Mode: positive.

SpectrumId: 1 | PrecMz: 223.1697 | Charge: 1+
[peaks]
#1 67.0547 | 42% <C5H7+ (loss of C9H16O2)>
#2 69.0703 | 22% <C5H9+ (loss of C9H14O2)>
#3 71.0860 | 42% <C5H11+ (loss of C9H12O2)>
#4 79.0545 | 41% <C6H7+ (loss of C8H16O2)>
#5 81.0702 | 60% <C6H9+ (loss of C8H14O2)>
#6 85.1014 | 25% <C6H13+ (loss of C8H10O2)>
#7 91.0543 | 25% <C7H7+ (loss of C7H16O2)>
#8 93.0700 | 100% <C7H9+ (loss of C7H14O2)>
#9 95.0857 | 83% <C7H11+ (loss of C7H12O2)>
#10 99.0806 | 40% <C6H11O+ (loss of C8H12O)>
#11 105.0701 | 22% <C8H9+ (loss of C6H14O2)>
#12 107.0857 | 87% <C8H11+ (loss of C6H12O2)>
#13 109.1014 | 63% <C8H13+ (loss of C6H10O2)>
#14 113.0963 | 26% <C7H13O+ (loss of C7H10O)>
#15 119.0858 | 32% <C9H11+ (loss of C5H12O2)>
#16 121.0650 | 27% <C8H9O+ (loss of C6H14O)>
#17 121.1014 | 86% <C9H13+ (loss of C5H10O2)>
#18 131.0856 | 33%
#19 135.0805 | 43% <C9H11O+ (loss of C5H12O)>
#20 135.1169 | 22% <C10H15+ (loss of C4H8O2)>
#21 139.1119 | 19% <C9H15O+ (loss of C5H8O)>
#22 145.1014 | 26% <C11H13+ (loss of C3H10O2)>
#23 147.0806 | 24%
#24 149.0236 | 95%
#25 149.0963 | 52% <C10H13O+ (loss of C4H10O)>
#26 149.1328 | 31% <C11H17+ (loss of C3H6O2)>
#27 161.1328 | 16% <C12H17+ (loss of C2H6O2)>
#28 163.0755 | 32%
#29 163.1121 | 21% <C11H15O+ (loss of C3H8O)>
#30 163.1484 | 85% <C12H19+ (loss of C2H4O2)>
#31 177.0914 | 25%
#32 177.1640 | 39% <C13H21+ (loss of CH2O2)>
#33 181.0861 | 41%
#34 187.1485 | 46% <C14H19+ (loss of 2 H2O)>
#35 205.1591 | 69% <C14H21O+ (loss of H2O)>
#36 223.1696 | 66% <C14H23O2+ precursor>
Assignment: Composition C14H23O2+; not identified further. Confidence 0.97. Observed at 3.3 min.

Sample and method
Organism: Homo sapiens
Acquired on: Q Exactive
Extract: methanol
Clinical group: healthy
Method: C18 positive ESI, Q Exactive
Material: urine
Dataset: Amerindians UrbanizationGradient
